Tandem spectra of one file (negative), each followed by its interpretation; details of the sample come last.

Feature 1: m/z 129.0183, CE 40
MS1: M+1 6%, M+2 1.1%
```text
'68.9970' '100' C3HO2- (C2H4O2 lost)
'129.0182' '59' precursor
'113.9948' '41' C4H2O4-•
'72.9919' '22' C2HO3- (C3H4O lost)
'96.9918' '21' C4HO3- (CH4O lost)
'87.0073' '16' C3H3O3- (C2H2O lost)
'84.9840' '13'
'113.9253' '13'
'71.0127' '11' C3H3O2- (C2H2O2 lost)
'99.9245' '10'
'99.0075' '9' C4H3O3- (CH2O lost)
'73.0282' '9' C3H5O2- (C2O2 lost)
'57.0335' '9' C3H5O- (C2O3 lost)
'85.0282' '9' C4H5O2- (CO2 lost)
'111.0074' '7' C5H3O3- (H2O lost)
'101.0232' '6' C4H5O3- (CO lost)
'61.9873' '5'
'55.0178' '5' C3H3O- (C2H2O3 lost)
```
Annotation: Composition C5H5O4-; not identified further. (p = 0.91). RT 0.0 min.

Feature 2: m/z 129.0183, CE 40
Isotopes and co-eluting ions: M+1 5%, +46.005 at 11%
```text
'68.9970' '100' C3HO2- (C2H4O2 lost)
'129.0182' '54' precursor
'113.9946' '33' C4H2O4-•
'72.9919' '21' C2HO3- (C3H4O lost)
'96.9920' '20' C4HO3- (CH4O lost)
'87.0075' '13' C3H3O3- (C2H2O lost)
'71.0125' '12' C3H3O2- (C2H2O2 lost)
'73.0282' '11' C3H5O2- (C2O2 lost)
'99.9246' '10'
'85.0284' '10' C4H5O2- (CO2 lost)
'57.0334' '9' C3H5O- (C2O3 lost)
'101.0230' '7' C4H5O3- (CO lost)
'111.0073' '7' C5H3O3- (H2O lost)
'59.0126' '5' C2H3O2- (C3H2O2 lost)
'99.0073' '5' C4H3O3- (CH2O lost)
'87.9241' '5'
'55.0177' '4' C3H3O- (C2H2O3 lost)
'88.0394' '4'
```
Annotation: Composition C5H5O4-; not identified further. (p = 0.91). RT 0.2 min.

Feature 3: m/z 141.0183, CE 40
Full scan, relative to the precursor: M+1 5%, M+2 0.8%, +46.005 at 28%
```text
'141.0181' '100' precursor
'85.0283' '51' C4H5O2- (C2O2 lost)
'125.9949' '36'
'113.0232' '29' C5H5O3- (CO lost)
'69.0334' '27' C4H5O- (C2O3 lost)
'95.0127' '24' C5H3O2- (CH2O2 lost)
'83.0126' '22' C4H3O2- (C2H2O2 lost)
'97.0283' '17' C5H5O2- (CO2 lost)
'99.0076' '15' C4H3O3- (C2H2O lost)
'68.9971' '12' C3HO2- (C3H4O2 lost)
'123.0080' '12'
'111.0075' '11' C5H3O3- (CH2O lost)
'71.0126' '10' C3H3O2- (C3H2O2 lost)
'57.0334' '9' C3H5O- (C3O3 lost)
'97.9995' '9' C4H2O3-•
'55.0179' '8' C3H3O- (C3H2O3 lost)
'100.0392' '8'
'82.0048' '6' C4H2O2-•
```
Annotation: Composition C6H5O4-; not identified further. (p = 1.00). RT 0.2 min.

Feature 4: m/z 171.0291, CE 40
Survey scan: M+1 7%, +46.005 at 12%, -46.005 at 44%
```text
'111.0075' '100' C5H3O3- (C2H4O2 lost)
'171.0290' '91' precursor
'95.0126' '54' C5H3O2- (C2H4O3 lost)
'156.0053' '36' C6H4O5-•
'141.0182' '36' C6H5O4- (CH2O lost)
'139.0025' '31'
'67.0177' '27' C4H3O- (C3H4O4 lost)
'83.0126' '26' C4H3O2- (C3H4O3 lost)
'99.0075' '22' C4H3O3- (C3H4O2 lost)
'71.0127' '21' C3H3O2- (C4H4O3 lost)
'68.9970' '21' C3HO2- (C4H6O3 lost)
'128.0104' '19' C5H4O4-•
'143.0339' '17' C6H7O4- (CO lost)
'99.9245' '15'
'55.0178' '13' C3H3O- (C4H4O4 lost)
'156.0421' '13'
'99.0441' '11' C5H7O2- (C2O3 lost)
'112.9867' '11' C4HO4- (C3H6O lost)
```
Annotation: Composition C7H7O5-; not identified further. (p = 0.91). RT 0.2 min.

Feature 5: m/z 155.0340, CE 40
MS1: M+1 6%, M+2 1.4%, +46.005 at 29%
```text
'140.0104' '100' C6H4O4-•
'112.0154' '50' C5H4O3-•
'155.0339' '33' precursor
'95.0126' '33' C5H3O2- (C2H4O2 lost)
'123.0076' '25'
'111.0076' '22' C5H3O3- (C2H4O lost)
'127.0026' '12' C5H3O4- (C2H4 lost)
'110.9832' '11'
'99.0076' '9' C4H3O3- (C3H4O lost)
'67.0178' '8' C4H3O- (C3H4O3 lost)
'83.0127' '8' C4H3O2- (C3H4O2 lost)
'85.0282' '7' C4H5O2- (C3H2O2 lost)
'111.0439' '7' C6H7O2- (CO2 lost)
'55.0177' '7' C3H3O- (C4H4O3 lost)
'79.0177' '6' C5H3O- (C2H4O3 lost)
'68.9971' '6' C3HO2- (C4H6O2 lost)
'71.0127' '6' C3H3O2- (C4H4O2 lost)
'96.9919' '5' C4HO3- (C3H6O lost)
```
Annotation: Composition C7H7O4-; not identified further. (p = 0.92). RT 0.2 min.

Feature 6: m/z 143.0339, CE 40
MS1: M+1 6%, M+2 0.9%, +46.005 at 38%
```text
'143.0340' '100' precursor
'128.0102' '76' C5H4O4-•
'111.0075' '71' C5H3O3- (CH4O lost)
'71.0127' '63' C3H3O2- (C3H4O2 lost)
'67.0177' '51' C4H3O- (C2H4O3 lost)
'83.0126' '38' C4H3O2- (C2H4O2 lost)
'85.0282' '26' C4H5O2- (C2H2O2 lost)
'75.0076' '24' C2H3O3- (C4H4O lost)
'99.0079' '24' C4H3O3- (C2H4O lost)
'68.9970' '20' C3HO2- (C3H6O2 lost)
'99.9246' '19'
'99.9479' '18'
'55.0177' '17' C3H3O- (C3H4O3 lost)
'100.0155' '14'
'125.0600' '13'
'74.9561' '12'
'69.0332' '10' C4H5O- (C2H2O3 lost)
'136.0692' '10'
```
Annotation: Composition C6H7O4-; not identified further. (p = 0.91). RT 0.2 min.

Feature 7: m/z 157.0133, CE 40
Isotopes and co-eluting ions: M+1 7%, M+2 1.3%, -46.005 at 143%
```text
'68.9970' '100' C3HO2- (C3H4O3 lost)
'157.0133' '79' precursor
'142.0261' '63'
'129.0182' '54' C5H5O4- (CO lost)
'127.0025' '40' C5H3O4- (CH2O lost)
'97.0282' '35'
'96.9919' '34' C4HO3- (C2H4O2 lost)
'69.0334' '33' C4H5O- (C2O4 lost)
'99.0075' '28' C4H3O3- (C2H2O2 lost)
'85.0283' '28' C4H5O2- (C2O3 lost)
'71.0126' '28' C3H3O2- (C3H2O3 lost)
'83.0127' '25' C4H3O2- (C2H2O3 lost)
'141.9900' '21'
'125.0232' '19'
'111.0072' '17' C5H3O3- (CH2O2 lost)
'95.0126' '16' C5H3O2- (CH2O3 lost)
'99.9245' '16'
'55.0178' '15' C3H3O- (C3H2O4 lost)
```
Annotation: Composition C6H5O5-; not identified further. (p = 0.91). RT 0.2 min.

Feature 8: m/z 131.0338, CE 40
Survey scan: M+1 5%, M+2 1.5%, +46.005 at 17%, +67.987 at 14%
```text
'116.0102' '100'
'100.9869' '61' C3HO4- (C2H6 lost)
'131.0342' '22' precursor
'87.0438' '21' C4H7O2- (CO2 lost)
'99.0077' '20' C4H3O3- (CH4O lost)
'71.0126' '16' C3H3O2- (C2H4O2 lost)
'59.0128' '12' C2H3O2- (C3H4O2 lost)
'72.9920' '10' C2HO3- (C3H6O lost)
'57.0335' '8' C3H5O- (C2H2O3 lost)
'70.8821' '8'
'85.0645' '7'
```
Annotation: Composition C5H7O4-; not identified further. (p = 0.92). RT 0.3 min.

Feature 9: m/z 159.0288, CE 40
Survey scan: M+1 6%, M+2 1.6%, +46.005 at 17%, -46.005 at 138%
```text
'99.0076' '100' C4H3O3- (C2H4O2 lost)
'159.0292' '43' precursor
'71.0126' '41' C3H3O2- (C3H4O3 lost)
'68.9970' '36' C3HO2- (C3H6O3 lost)
'144.0053' '36' C5H4O5-•
'87.0075' '27' C3H3O3- (C3H4O2 lost)
'127.0028' '20' C5H3O4- (CH4O lost)
'83.0126' '19' C4H3O2- (C2H4O3 lost)
'85.0281' '18' C4H5O2- (C2H2O3 lost)
'129.0183' '17' C5H5O4- (CH2O lost)
'55.0177' '16' C3H3O- (C3H4O4 lost)
'73.0285' '15' C3H5O2- (C3H2O3 lost)
'85.9998' '14'
'72.9918' '11' C2HO3- (C4H6O2 lost)
'101.0231' '11' C4H5O3- (C2H2O2 lost)
'97.0281' '10' C5H5O2- (CH2O3 lost)
'111.0075' '10' C5H3O3- (CH4O2 lost)
'59.0126' '10' C2H3O2- (C4H4O3 lost)
```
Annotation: Composition C6H7O5-; not identified further. (p = 0.92). RT 0.3 min.

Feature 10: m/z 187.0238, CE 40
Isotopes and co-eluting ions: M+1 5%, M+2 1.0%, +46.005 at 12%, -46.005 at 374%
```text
'99.0075' '100' C4H3O3- (C3H4O3 lost)
'113.0232' '62' C5H5O3- (C2H2O3 lost)
'127.0023' '45' C5H3O4- (C2H4O2 lost)
'187.0242' '44' precursor
'159.0291' '40' C6H7O5- (CO lost)
'68.9969' '39' C3HO2- (C4H6O4 lost)
'111.0077' '35' C5H3O3- (C2H4O3 lost)
'71.0125' '33' C3H3O2- (C4H4O4 lost)
'95.0128' '30' C5H3O2- (C2H4O4 lost)
'140.0102' '30' C6H4O4-•
'83.0126' '28' C4H3O2- (C3H4O4 lost)
'155.0338' '25'
'55.0177' '24' C3H3O- (C4H4O5 lost)
'125.0961' '24'
'123.0077' '23'
'172.0368' '22'
'128.0103' '19' C5H4O4-•
'157.0133' '19' C6H5O5- (CH2O lost)
```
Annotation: Composition C7H7O6-; not identified further. (p = 0.91). RT 0.3 min.

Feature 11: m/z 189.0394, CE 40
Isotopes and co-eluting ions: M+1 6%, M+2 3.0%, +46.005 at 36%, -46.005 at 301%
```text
'72.9919' '100' C2HO3- (C5H8O3 lost)
'71.0126' '67' C3H3O2- (C4H6O4 lost)
'189.0398' '57' precursor
'115.0022' '55' C4H3O4- (C3H6O2 lost)
'87.0075' '54' C3H3O3- (C4H6O3 lost)
'113.0233' '48' C5H5O3- (C2H4O3 lost)
'85.0284' '44' C4H5O2- (C3H4O4 lost)
'73.0283' '40' C3H5O2- (C4H4O4 lost)
'99.0073' '36' C4H3O3- (C3H6O3 lost)
'129.0180' '33' C5H5O4- (C2H4O2 lost)
'59.0125' '24' C2H3O2- (C5H6O4 lost)
'101.0227' '24'
'67.0176' '23' C4H3O- (C3H6O5 lost)
'95.0124' '23' C5H3O2- (C2H6O4 lost)
'111.0079' '20' C5H3O3- (C2H6O3 lost)
'83.0127' '16' C4H3O2- (C3H6O4 lost)
'112.0153' '16' C5H4O3-•
'116.0103' '16'
```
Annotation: Composition C7H9O6-; not identified further. (p = 0.91). RT 0.3 min.

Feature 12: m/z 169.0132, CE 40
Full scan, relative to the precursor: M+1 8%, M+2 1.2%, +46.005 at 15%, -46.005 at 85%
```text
'169.0132' '100' precursor
'153.9896' '86'
'125.9947' '75'
'141.0182' '43' C6H5O4- (CO lost)
'97.0282' '33' C5H5O2- (C2O3 lost)
'109.9997' '31'
'125.0231' '31' C6H5O3- (CO2 lost)
'111.0080' '25' C5H3O3- (C2H2O2 lost)
'97.9998' '23' C4H2O3-•
'139.0021' '22'
'83.0126' '20' C4H3O2- (C3H2O3 lost)
'85.0285' '18' C4H5O2- (C3O3 lost)
'65.0022' '17' C4HO- (C3H4O4 lost)
'125.0596' '15'
'68.9972' '14' C3HO2- (C4H4O3 lost)
'154.0260' '14'
'71.0128' '13' C3H3O2- (C4H2O3 lost)
'69.0334' '12' C4H5O- (C3O4 lost)
```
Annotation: Composition C7H5O5-; not identified further. (p = 0.92). RT 0.3 min.

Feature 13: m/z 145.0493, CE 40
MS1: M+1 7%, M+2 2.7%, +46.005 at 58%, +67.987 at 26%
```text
'113.0234' '100' C5H5O3- (CH4O lost)
'145.0496' '33' precursor
'87.0075' '17' C3H3O3- (C3H6O lost)
'85.9995' '16'
'126.9636' '14'
'71.0127' '13' C3H3O2- (C3H6O2 lost)
'99.0809' '11'
'128.0292' '10'
'70.9820' '10'
'56.9211' '9'
```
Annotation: Composition C6H9O4-; not identified further. (p = 0.90). RT 0.3 min.

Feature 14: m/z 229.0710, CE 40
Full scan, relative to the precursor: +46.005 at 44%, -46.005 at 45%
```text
'229.0711' '100' precursor
'111.0074' '61' C5H3O3- (C5H10O3 lost)
'171.0283' '50' C7H7O5- (C3H6O lost)
'95.0128' '47' C5H3O2- (C5H10O4 lost)
'139.0031' '44'
'153.0559' '37'
'170.0208' '35' C7H6O5-•
'73.0284' '31' C3H5O2- (C7H8O4 lost)
```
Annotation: Best ion formula, uncertain: C10H13O6-. (p = 0.77). RT 0.3 min.

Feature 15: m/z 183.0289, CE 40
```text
'183.0282' '100' precursor
'168.0056' '96' C7H4O5-•
'95.0129' '52' C5H3O2- (C3H4O3 lost)
'123.0077' '46'
'97.0283' '46' C5H5O2- (C3H2O3 lost)
'152.9824' '35'
'81.0334' '32' C5H5O- (C3H2O4 lost)
'83.0127' '31' C4H3O2- (C4H4O3 lost)
'69.0334' '29' C4H5O- (C4H2O4 lost)
'125.0231' '27' C6H5O3- (C2H2O2 lost)
'111.0074' '25' C5H3O3- (C3H4O2 lost)
'58.0286' '25'
'98.0238' '24'
'109.9996' '23'
'85.0283' '23' C4H5O2- (C4H2O3 lost)
'155.0345' '23' C7H7O4- (CO lost)
'124.0151' '23' C6H4O3-•
'79.0178' '22' C5H3O- (C3H4O4 lost)
```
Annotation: Composition C8H7O5-; not identified further. (p = 0.92). RT 0.4 min.

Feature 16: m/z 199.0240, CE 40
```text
'112.9866' '100' C4HO4- (C4H6O2 lost)
'199.0239' '79' precursor
'111.0077' '67' C5H3O3- (C3H4O3 lost)
'184.0008' '65' C7H4O6-•
'140.0103' '64' C6H4O4-•
'95.0125' '51' C5H3O2- (C3H4O4 lost)
'59.0126' '43' C2H3O2- (C6H4O4 lost)
'97.0288' '36' C5H5O2- (C3H2O4 lost)
'68.9970' '34' C3HO2- (C5H6O4 lost)
'141.0183' '31' C6H5O4- (C2H2O2 lost)
'85.0282' '31' C4H5O2- (C4H2O4 lost)
'71.0127' '28' C3H3O2- (C5H4O4 lost)
'99.0077' '28' C4H3O3- (C4H4O3 lost)
'125.9942' '27'
'140.9823' '26'
'139.0024' '26'
'156.0059' '25' C6H4O5-•
'127.0392' '24' C6H7O3- (C2O3 lost)
```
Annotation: Composition C8H7O6-; not identified further. (p = 0.97). RT 0.4 min.

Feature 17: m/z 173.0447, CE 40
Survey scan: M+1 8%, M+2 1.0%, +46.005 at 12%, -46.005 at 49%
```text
'99.0077' '100' C4H3O3- (C3H6O2 lost)
'173.0448' '38' precursor
'113.0232' '32' C5H5O3- (C2H4O2 lost)
'71.0126' '31' C3H3O2- (C4H6O3 lost)
'69.0334' '21' C4H5O- (C3H4O4 lost)
'125.9946' '19'
'68.9970' '18' C3HO2- (C4H8O3 lost)
'158.0213' '14' C6H6O5-•
'97.9998' '14' C4H2O3-•
'141.0184' '14' C6H5O4- (CH4O lost)
'97.0284' '14' C5H5O2- (C2H4O3 lost)
'85.0285' '9' C4H5O2- (C3H4O3 lost)
'72.9918' '9' C2HO3- (C5H8O2 lost)
'100.0162' '8'
'115.0388' '6' C5H7O3- (C2H2O2 lost)
'73.0284' '6' C3H5O2- (C4H4O3 lost)
'87.0076' '6' C3H3O3- (C4H6O2 lost)
'111.0077' '6' C5H3O3- (C2H6O2 lost)
```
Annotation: Best ion formula, uncertain: C7H9O5-. (p = 0.75). RT 0.4 min.

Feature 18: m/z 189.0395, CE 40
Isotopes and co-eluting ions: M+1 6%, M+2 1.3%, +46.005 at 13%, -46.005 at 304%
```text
'71.0126' '100' C3H3O2- (C4H6O4 lost)
'72.9919' '99' C2HO3- (C5H8O3 lost)
'87.0075' '89' C3H3O3- (C4H6O3 lost)
'189.0397' '83' precursor
'99.0073' '78' C4H3O3- (C3H6O3 lost)
'115.0024' '66' C4H3O4- (C3H6O2 lost)
'129.0179' '59' C5H5O4- (C2H4O2 lost)
'85.0284' '51' C4H5O2- (C3H4O4 lost)
'59.0126' '43' C2H3O2- (C5H6O4 lost)
'113.0231' '42' C5H5O3- (C2H4O3 lost)
'73.0281' '39' C3H5O2- (C4H4O4 lost)
'101.0230' '37' C4H5O3- (C3H4O3 lost)
'67.0177' '31' C4H3O- (C3H6O5 lost)
'95.0124' '29' C5H3O2- (C2H6O4 lost)
'83.0126' '27' C4H3O2- (C3H6O4 lost)
'57.0335' '25' C3H5O- (C4H4O5 lost)
'100.9867' '25' C3HO4- (C4H8O2 lost)
'131.0344' '24' C5H7O4- (C2H2O2 lost)
```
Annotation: Composition C7H9O6-; not identified further. (p = 0.91). RT 0.5 min.

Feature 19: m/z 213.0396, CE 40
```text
'213.0388' '100' precursor
'139.0025' '72'
'95.0128' '66' C5H3O2- (C4H6O4 lost)
'111.0076' '53' C5H3O3- (C4H6O3 lost)
'153.9884' '51'
'164.9391' '36'
```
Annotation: Composition C9H9O6-; not identified further. (p = 0.90). RT 0.5 min.

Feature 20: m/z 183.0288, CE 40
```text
'183.0291' '100' precursor
'168.0052' '72' C7H4O5-•
'95.0124' '47' C5H3O2- (C3H4O3 lost)
'97.0279' '41'
'155.0338' '39' C7H7O4- (CO lost)
'151.0024' '39'
'152.9817' '39'
'139.0388' '35' C7H7O3- (CO2 lost)
'111.0440' '34' C6H7O2- (C2O3 lost)
'68.9969' '34' C3HO2- (C5H6O3 lost)
'83.0123' '34'
'57.0333' '29'
'58.0286' '29'
'113.0222' '29'
'125.0234' '29' C6H5O3- (C2H2O2 lost)
'169.0127' '29' C7H5O5- (CH2 lost)
'139.0029' '27'
'98.0237' '27'
```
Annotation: Composition C8H7O5-; not identified further. (p = 0.92). RT 0.5 min.

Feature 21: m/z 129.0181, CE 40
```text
'68.9970' '100' C3HO2- (C2H4O2 lost)
'129.0184' '51' precursor
'113.9949' '32' C4H2O4-•
'72.9920' '28' C2HO3- (C3H4O lost)
'71.0129' '23' C3H3O2- (C2H2O2 lost)
'57.0334' '23' C3H5O- (C2O3 lost)
'59.0127' '18' C2H3O2- (C3H2O2 lost)
'87.0075' '15' C3H3O3- (C2H2O lost)
'96.9922' '14' C4HO3- (CH4O lost)
'111.0078' '13' C5H3O3- (H2O lost)
'85.0282' '10' C4H5O2- (CO2 lost)
'73.0285' '9' C3H5O2- (C2O2 lost)
'101.0230' '9' C4H5O3- (CO lost)
'100.9867' '8' C3HO4- (C2H4 lost)
'57.9707' '8'
```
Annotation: Composition C5H5O4-; not identified further. (p = 0.91). RT 0.6 min.

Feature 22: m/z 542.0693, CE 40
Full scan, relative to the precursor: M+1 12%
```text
'78.9578' '100' O3P-
'346.0553' '53'
'96.9684' '27' H2O4P-
'542.0715' '27' precursor
'158.9235' '14'
'134.0471' '10'
'200.9359' '9' C2H3O7P2-
'79.9511' '9'
'386.9434' '9'
'166.8453' '8'
'148.8435' '8'
```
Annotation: C15H22N5O13P2-; most likely C15H23N5O13P2 as [M-H]-. No structure assigned. Likely class: Purine nucleotides. (p = 0.97). RT 1.7 min.

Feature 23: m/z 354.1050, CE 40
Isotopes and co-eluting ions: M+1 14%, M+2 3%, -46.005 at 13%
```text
'178.0726' '100' C7H8N5O- (C6H8O6 lost)
'354.1049' '59' precursor
'149.0334' '15' C5H3N5O-•
'204.0522' '15' C8H6N5O2- (C5H10O5 lost)
'135.0664' '14'
'133.0145' '11'
'310.1167' '9'
'106.0275' '8'
'222.0618' '6' C8H8N5O3- (C5H8O4 lost)
'179.0745' '5'
'150.0414' '4' C5H4N5O-
'224.8219' '3'
'239.9014' '2'
```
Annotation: Composition C13H16N5O7-; not identified further. Likely class: Purine nucleosides. (p = 1.00). RT 4.9 min.

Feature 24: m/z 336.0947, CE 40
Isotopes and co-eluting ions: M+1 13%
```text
'336.0941' '100' precursor
'204.0520' '94' C8H6N5O2- (C5H8O4 lost)
'176.0566' '50' C7H6N5O- (C6H8O5 lost)
'203.0443' '33' C10H7N2O3- (C3H7N3O3 lost)
'133.0508' '13' C6H5N4-
'261.8910' '11'
'243.8799' '9'
'308.1007' '8'
'223.7415' '6'
'139.8286' '6'
'215.7497' '6'
'331.6930' '5'
'91.9530' '5'
'52.9109' '5'
'228.8340' '5'
'96.0447' '5' C5H6NO-
```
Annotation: C13H14N5O6-; most likely C13H15N5O6 as [M-H]-. No structure assigned. Likely class: Purine nucleosides. (p = 0.95). RT 5.0 min.

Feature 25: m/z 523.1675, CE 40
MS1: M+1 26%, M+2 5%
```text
'128.0342' '100' C5H6NO3-
'523.1677' '54' precursor
'146.0448' '26' C5H8NO4-
'102.0548' '16' C4H8NO2-
'136.0389' '11' C7H6NO2-
'505.1576' '10'
'275.0878' '9' C10H15N2O7-
'257.0775' '8' C10H13N2O6-
'78.9579' '6'
'394.1249' '5'
'239.0660' '4' C10H11N2O5-
'100.0029' '4' C3H2NO3-
'118.0493' '4'
'247.0715' '4'
'127.0502' '3'
'134.0461' '3'
'144.0296' '3'
'82.0287' '3'
```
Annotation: C22H27N4O11-; most likely C22H28N4O11 as [M-H]-. No structure assigned. (p = 0.91). RT 5.0 min.
Structure candidates for C22H28N4O11 [M-H]-, most likely first: Nc1ccc(C(=O)NC(CCC(=O)NC(CCC(=O)NC(CCC(=O)O)C(=O)O)C(=O)O)C(=O)O)cc1 0.49; Nc1ccc(C(=O)NC(CCC(=O)O)C(=O)NC(CCC(=O)O)C(=O)NC(CCC(=O)O)C(=O)O)cc1 0.03; other 0.48

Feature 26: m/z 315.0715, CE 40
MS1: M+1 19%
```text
'315.0720' '100' precursor
'152.0106' '71' C7H4O4-•
'108.0203' '69' C6H4O2-•
'153.0187' '27' C7H5O4- (C6H10O5 lost)
'109.0285' '21' C6H5O2-
'201.0197' '11'
'168.9060' '10'
```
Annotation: C13H15O9-; most likely C13H16O9 as [M-H]-. No structure assigned. Likely class: Organooxygen compounds. (p = 0.99). RT 5.0 min.
Structure candidates for C13H16O9 [M-H]-, most likely first: gentisic acid 5-O-beta-glucoside, O=C(O)c1cc(OC2OC(CO)C(O)C(O)C2O)ccc1O 0.15; Protocatechuic acid 4-O-beta-glucoside, O=C(O)c1ccc(OC2OC(CO)C(O)C(O)C2O)c(O)c1 0.04; 2,3-dihydroxybenzoic acid 3-O-glucoside, O=C(O)c1cccc(OC2OC(CO)C(O)C(O)C2O)c1O 0.03; 2,5-dihydroxybenzoic acid 2-O-glucoside, O=C(O)c1cc(O)ccc1OC1OC(CO)C(O)C(O)C1O 0.03; other 0.75

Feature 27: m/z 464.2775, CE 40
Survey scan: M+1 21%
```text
'267.2333' '100'
'464.2772' '40' precursor
'78.9579' '17' O3P-
'196.0367' '6' C5H11NO5P-
'140.0112' '5' C2H7NO4P-
'452.4252' '5'
'422.4319' '4'
'147.8766' '4'
'189.8756' '4'
```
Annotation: lysophosphatidylethanolamine; LPE 17:1; C22H44NO7P; [M-H]-. RT 5.1 min.

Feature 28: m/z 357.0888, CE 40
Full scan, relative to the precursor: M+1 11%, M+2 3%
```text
'78.9579' '100' O3P-
'357.0887' '63' precursor
'96.9684' '32' H2O4P-
'217.9418' '11'
```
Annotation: Composition C11H22N2O7PS-; not identified further. (p = 0.98). RT 5.1 min.

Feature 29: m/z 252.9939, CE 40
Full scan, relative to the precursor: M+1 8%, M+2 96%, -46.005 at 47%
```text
'92.9944' '100' C3F3- (C3H3F3O4 lost)
'116.9276' '97'
'252.9924' '89' precursor
'145.0072' '79' C4H2F5- (C2HFO4 lost)
'168.9910' '78'
'224.8158' '68'
'188.9972' '67' C5H2F5O2- (CHFO2 lost)
'125.0011' '67'
'102.9462' '56'
'104.9943' '55' C4F3- (C2H3F3O4 lost)
'221.1708' '41'
'120.9894' '38' C4F3O- (C2H3F3O3 lost)
'76.1100' '37'
```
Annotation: Composition C6H3F6O4-; not identified further. (p = 0.99). RT 5.1 min.

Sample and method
Organism or sample type: Edwardsiella tarda
Mass spectrometer: Agilent 6470A
Strain: ATCC 15947
Medium: M9 minimal medium
Treatment: exogenous L-arginine
Time: 5 h
Material: Bacterial cells
Sample: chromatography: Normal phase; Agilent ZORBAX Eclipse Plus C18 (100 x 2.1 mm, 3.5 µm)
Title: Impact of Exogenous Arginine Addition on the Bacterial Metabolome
